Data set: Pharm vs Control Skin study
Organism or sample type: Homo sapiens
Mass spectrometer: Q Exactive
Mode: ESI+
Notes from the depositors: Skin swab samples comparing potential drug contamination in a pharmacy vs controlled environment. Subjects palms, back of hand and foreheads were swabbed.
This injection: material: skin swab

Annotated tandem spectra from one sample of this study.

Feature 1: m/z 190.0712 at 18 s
S (> 30 %) | 56.0500 [C3H6N+] 70.0655 [C4H8N+] 98.0601 [C5H8NO+] 100.0393 [C4H6NO2+] 102.0550 [C4H8NO2+] 115.0867 144.0656 [C6H10NO3+] 144.1021 146.0448 [C5H8NO4+]
M (10–30 %) | 72.0450 [C3H6NO+] 84.0443 [C4H6NO+] 127.0864 130.0501 [C5H8NO3+] 173.0925
W (≤ 10 %) | 60.0450 [C2H6NO+] 61.0404 106.0506 [C3H8NO3+] 126.0555 [C6H8NO2+] 126.0920 128.0345 [C5H6NO3+] 130.0979 190.0720 [precursor]
Interpretation: C7H12NO5+; most likely C7H11NO5 as [M+H]+. No structure assigned. Likely class: Carboxylic acids and derivatives.
Structure candidates for C7H11NO5 [M+H]+, most likely first: 2-(3-oxopropylamino)butanedioic acid, O=CCCNC(CC(=O)O)C(=O)O, p=10%; CC(=O)C(=O)NC(C(=O)O)C(C)O (in silico), p=6%; other, p=84%

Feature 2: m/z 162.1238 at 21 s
S (> 30 %) | 70.0655 [C4H8N+]
M (10–30 %) | 112.0870 [C5H10N3+]
W (≤ 10 %) | 84.0446 [C4H6NO+] 85.0649 [C5H9O+] 98.0683 116.0704 [C5H10NO2+] 120.0809 130.0979 [C5H12N3O+] 144.1137 [C6H14N3O+] 162.1244 [precursor]
Interpretation: C6H16N3O2+; most likely C6H15N3O2 as [M+H]+. No structure assigned.

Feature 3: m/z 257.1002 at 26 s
S (> 30 %) | 257.0996 [precursor]
M (10–30 %) | 99.0440 [C5H7O2+]
W (≤ 10 %) | 71.0492 [C4H7O+]
Interpretation: The ion is C10H18NaO6+. This ion alone may not settle the call.

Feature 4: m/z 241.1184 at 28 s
S (> 30 %) | 121.0398 [C6H5N2O+] 139.0503 [C6H7N2O2+] 191.0817 [C10H11N2O2+] 209.0919 [C10H13N2O3+] 223.1086 [C11H15N2O3+] 241.1215
M (10–30 %) | 59.0497 [C3H7O+] 61.0289 [C2H5O2+]
W (≤ 10 %) | 70.0657 [C4H8N+] 85.0648 [C5H9O+] 99.0441 [C5H7O2+] 108.8630 123.0439 149.0598 [C9H9O2+] 153.8812 174.1464 189.9167 195.1015 200.1743
Interpretation: C11H17N2O4+; most likely C11H16N2O4 as [M+H]+. No structure assigned. Likely class: Pyridines and derivatives.

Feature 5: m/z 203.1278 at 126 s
S (> 30 %) | 55.0548 [C4H7+] 83.0858 [C6H11+] 111.0805 [C7H11O+] 203.1279 [precursor]
M (10–30 %) | 57.0340 [C3H5O+] 69.0703 [C5H9+] 93.0699 [C7H9+] 129.0909 [C7H13O2+]
W (≤ 10 %) | 55.0183 [C3H3O+] 67.0546 [C5H7+] 87.0806 107.0856 [C8H11+] 139.0756
Interpretation: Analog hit: 2-[(2R,5S)-5-[(2S)-2-hydroxybutyl]oxolan-2-yl]propanoic acid | CCC(O)CC1CCC(C(C)C(=O)O)O1 | [M+H]+ | delta -14.0157 | -CH2. (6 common, 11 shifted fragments) Formula C10H18O4, [M+H]+. Treat the relationship as a lead only.

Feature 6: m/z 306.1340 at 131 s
S (> 30 %) | 191.0706 [C11H11O3+] 306.1328 [precursor]
M (10–30 %) | 116.0703 [C5H10NO2+]
W (≤ 10 %) | 132.1380 143.1075 [C8H15O2+] 149.0962 [C10H13O+] 165.0914 [C10H13O2+] 193.0859 [C11H13O3+] 207.1385 [C13H19O2+] 271.1178
Interpretation: Tentative composition C16H20NO5+.
Structure candidates for C16H19NO5 [M+H]+, most likely first: nesocodin (oxo-form), COC1=CC(=CC=CN2CCCC2C(=O)O)C=C(OC)C1=O, p=20%; other, p=80%

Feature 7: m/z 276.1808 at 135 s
S (> 30 %) | 99.0441 [C5H7O2+] 205.1225 [C13H17O2+] 223.1331 [C13H19O3+] 241.1075 241.1431 [C13H21O4+] 259.1539 [C13H23O5+]
M (10–30 %) | 95.0495 [C6H7O+] 95.0857 [C7H11+] 97.0652 [C6H9O+] 101.0601 [C5H9O2+] 111.0809 [C7H11O+] 127.0760 [C7H11O2+] 153.0922 159.1176 [C12H15+] 177.1278 [C12H17O+] 179.1080 181.0865 [C10H13O3+] 195.1025 [C11H15O3+] 199.0965 [C10H15O4+] 211.1338 [C12H19O3+] 223.0986 259.1189
Interpretation: C13H26NO5+; most likely C13H22O5 as [M+NH4]+. No structure assigned.

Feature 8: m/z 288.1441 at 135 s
S (> 30 %) | 235.0967 [C13H15O4+] 253.1073 [C13H17O5+]
M (10–30 %) | 99.0443 [C5H7O2+] 125.0603 [C7H9O2+] 141.0909 [C8H13O2+] 189.0916 [C12H13O2+] 193.0862 [C11H13O3+] 207.1018 [C12H15O3+] 209.1175 [C12H17O3+] 252.1792 271.1185 [C13H19O6+]
W (≤ 10 %) | 53.9392 54.0619 97.0651 [C6H9O+] 101.0599 [C5H9O2+] 109.0654 [C7H9O+] 123.0447 [C7H7O2+] 127.0750 [C7H11O2+] 149.0970 [C10H13O+] 177.0914 [C11H13O2+] 191.1364 272.1026
Interpretation: C13H22NO6+; most likely C13H18O6 as [M+NH4]+. No structure assigned.
Structure candidates for C13H18O6 [M+NH4]+, most likely first: 3,6,9,12-tetraoxotridecanoic acid, CC(=O)CCC(=O)CCC(=O)CCC(=O)CC(=O)O, p=15%; CC(=O)C1(C)CC2(CC(C)(C(C)O)OC2=O)C(=O)O1 (in silico), p=3%; other, p=82%

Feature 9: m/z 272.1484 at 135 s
S (> 30 %) | 219.1022 [C13H15O3+] 237.1124 [C13H17O4+] 255.1217
M (10–30 %) | 135.0445 [C8H7O2+] 159.0818 173.0967 [C12H13O+] 177.0920 [C11H13O2+] 191.1074 [C12H15O2+]
W (≤ 10 %) | 71.0493 [C4H7O+] 86.0597 109.0653 [C7H9O+] 121.0653 [C8H9O+] 122.0192 249.2649
Interpretation: C13H22NO5+; most likely C13H18O5 as [M+NH4]+. No structure assigned.

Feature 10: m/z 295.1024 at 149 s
S (> 30 %) | 69.0339 [C4H5O+] 85.0286 [C4H5O2+] 87.0442 [C4H7O2+] 97.0285 [C5H5O2+] 115.0391 [C5H7O3+] 133.0495 [C5H9O4+] 145.0496 [C6H9O4+]
M (10–30 %) | 57.0341 [C3H5O+] 81.0336 [C5H5O+] 99.0440 [C5H7O2+] 103.0390 [C4H7O3+] 125.0600 [C7H9O2+] 127.0393 [C6H7O3+] 169.0498 [C8H9O4+] 209.1172 277.1212
W (≤ 10 %) | 71.0497 [C4H7O+] 95.0493 [C6H7O+] 95.0858 [C7H11+] 109.0648 [C7H9O+] 151.0391 [C8H7O3+] 277.0929 [C11H17O8+]
Interpretation: The ion is C11H19O9+.

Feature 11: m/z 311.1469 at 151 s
S (> 30 %) | 311.1471 [precursor]
M (10–30 %) | 99.0443 [C5H7O2+] 125.0960 [C8H13O+] 293.1371 [C14H22NaO5+]
W (≤ 10 %) | 69.0339 [C4H5O+] 71.0497 [C4H7O+] 95.0495 [C6H7O+] 95.0855 [C7H11+] 97.0648 [C6H9O+] 99.0803 [C6H11O+] 105.0701 [C8H9+] 107.0856 [C8H11+] 109.0647 [C7H9O+] 123.0809 125.0597 [C7H9O2+] 135.0812 [C9H11O+] 137.0959 [C9H13O+] 149.0961 [C10H13O+] 153.0912 [C9H13O2+] 163.1116 [C11H15O+] 249.1463 [C13H22NaO3+] 275.1647
Interpretation: C14H24NaO6+; most likely C14H24O6 as [M+Na]+. No structure assigned.

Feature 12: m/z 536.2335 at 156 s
S (> 30 %) | 195.1016 [C11H15O3+]
M (10–30 %) | 163.0757 [C10H11O2+] 181.0496 [C9H9O4+]
W (≤ 10 %) | 85.0285 [C4H5O2+] 107.0497 [C7H7O+] 127.0393 [C6H7O3+] 145.0497 167.0708 [C9H11O3+] 194.0818 441.4550 467.8521
Interpretation: C23H38NO13+; most likely C23H34O13 as [M+NH4]+. No structure assigned.

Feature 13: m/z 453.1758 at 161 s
S (> 30 %) | 140.0469 [C7H8O3+•] 155.0704 [C8H11O3+] 181.0497 [C9H9O4+] 209.0812 [C11H13O4+] 227.0915 [C11H15O5+]
M (10–30 %) | 73.0287 [C3H5O2+] 114.0914 123.0442 [C7H7O2+] 149.0600 [C9H9O2+] 177.0545 [C10H9O3+] 181.0858 [C10H13O3+] 209.1650 322.2494 435.3339
W (≤ 10 %) | 96.0808 113.1075 153.0912 [C9H13O2+] 167.0704 [C9H11O3+] 191.0707 [C11H11O3+] 225.0762 [C11H13O5+] 226.1918 228.1598
Interpretation: The ion is C22H29O10+. Likely class: Organooxygen compounds.

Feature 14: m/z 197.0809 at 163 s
S (> 30 %) | 109.0649 [C7H9O+] 137.0599 [C8H9O2+] 165.0549 [C9H9O3+]
M (10–30 %) | 91.0543 [C7H7+] 133.0285 197.0810 [precursor]
W (≤ 10 %) | 79.0545 [C6H7+] 81.0701 [C6H9+] 95.0493 [C6H7O+] 107.0491 [C7H7O+] 119.0492 [C8H7O+] 123.0442 [C7H7O2+] 137.0956 153.0914 155.0706 179.1071
Interpretation: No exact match. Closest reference: 2,6-Dimethoxy-4-methylphenol, COc1cc(C)cc(OC)c1O ([M+H]+ 169.0859), shifted by +27.9949 (+CO). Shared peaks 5, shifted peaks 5. Likely C10H12O4, observed as [M+H]+. The formula is firmer than the structure.

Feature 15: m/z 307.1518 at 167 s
S (> 30 %) | 181.0497 [C9H9O4+] 307.1517 [precursor]
M (10–30 %) | 99.0441 [C5H7O2+] 249.1110 [C12H18NaO4+]
W (≤ 10 %) | 71.0496 [C4H7O+] 85.0285 [C4H5O2+] 85.0649 [C5H9O+] 93.0698 [C7H9+] 95.0491 [C6H7O+] 97.0649 [C6H9O+] 103.0391 [C4H7O3+] 107.0853 [C8H11+] 109.0284 [C6H5O2+] 109.0648 [C7H9O+] 123.0804 135.0802 [C9H11O+] 149.0966 [C10H13O+] 151.0752 [C9H11O2+] 179.1065 [C11H15O2+] 205.1230 [C13H17O2+] 271.1687 289.1422 [C15H22NaO4+]
Interpretation: C15H24NaO5+; most likely C15H24O5 as [M+Na]+. No structure assigned.

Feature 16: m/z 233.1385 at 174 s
S (> 30 %) | 123.0806 151.0756 [C9H11O2+]
M (10–30 %) | 105.0701 [C8H9+] 197.1175 [C11H17O3+]
W (≤ 10 %) | 81.0700 95.0858 [C7H11+] 133.0649 [C9H9O+] 133.1011 141.0916 169.0862 [C9H13O3+] 175.1124 187.0965
Interpretation: C11H21O5+; most likely C11H20O5 as [M+H]+. No structure assigned.

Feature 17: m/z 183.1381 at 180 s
S (> 30 %) | 95.0492 [C6H7O+] 123.0442 123.0805
M (10–30 %) | 81.0701 [C6H9+] 93.0700 [C7H9+] 95.0856 [C7H11+] 97.0649 [C6H9O+] 99.0441 [C5H7O2+] 99.0805 [C6H11O+] 119.0857 [C9H11+] 125.0598 [C7H9O2+] 137.0962 [C9H13O+] 140.0469 147.0806 155.0705 165.0912
W (≤ 10 %) | 55.0548 [C4H7+] 71.0496 [C4H7O+] 73.0652 [C4H9O+] 85.0286 [C4H5O2+] 105.0699 [C8H9+] 109.1012 [C8H13+]
Interpretation: The ion is C11H19O2+.

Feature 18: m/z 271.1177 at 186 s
S (> 30 %) | 99.0442 [C5H7O2+]
M (10–30 %) | 71.0495 [C4H7O+] 95.0856 [C7H11+] 271.1184 [precursor]
W (≤ 10 %) | 81.0701 [C6H9+] 119.0493 123.0807 125.0598 165.0700 183.0801 193.0647 193.1221 211.0755 221.0601
Interpretation: The ion is C13H19O6+. This ion alone may not settle the call.

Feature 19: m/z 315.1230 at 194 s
S (> 30 %) | 81.0701 [C6H9+] 97.1011 [C7H13+] 109.0649 [C7H9O+] 125.0964 [C8H13O+] 161.0605 [C10H9O2+] 189.1118 283.0969 [C17H15O4+] 315.1224 [precursor]
M (10–30 %) | 83.0858 [C6H11+] 95.0855 [C7H11+] 97.0648 [C6H9O+] 99.0445 [C5H7O2+] 107.0493 [C7H7O+] 111.0805 [C7H11O+] 121.0286 [C7H5O2+] 127.0756 [C7H11O2+] 135.0806 [C9H11O+] 137.0597 [C8H9O2+] 171.1020 223.0760 [C15H11O2+] 255.1022 [C16H15O3+] 265.0856 [C17H13O3+]
Interpretation: The ion is C18H19O5+.

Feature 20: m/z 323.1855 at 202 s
S (> 30 %) | 95.0857 [C7H11+] 99.0442 [C5H7O2+] 109.0650 [C7H9O+] 123.0806 135.0804 [C9H11O+] 149.0963 [C10H13O+] 249.1464 287.1646 [C18H23O3+] 305.1752 [C18H25O4+] 323.1838 [precursor]
M (10–30 %) | 71.0495 [C4H7O+] 93.0700 [C7H9+] 95.0492 [C6H7O+] 107.0858 [C8H11+] 111.0806 [C7H11O+] 125.0961 [C8H13O+] 137.0964 [C9H13O+] 139.0756 [C8H11O2+] 151.1123 [C10H15O+] 153.0910 [C9H13O2+] 163.1115 [C11H15O+] 165.0914 [C10H13O2+]
Interpretation: The ion is C18H27O5+.
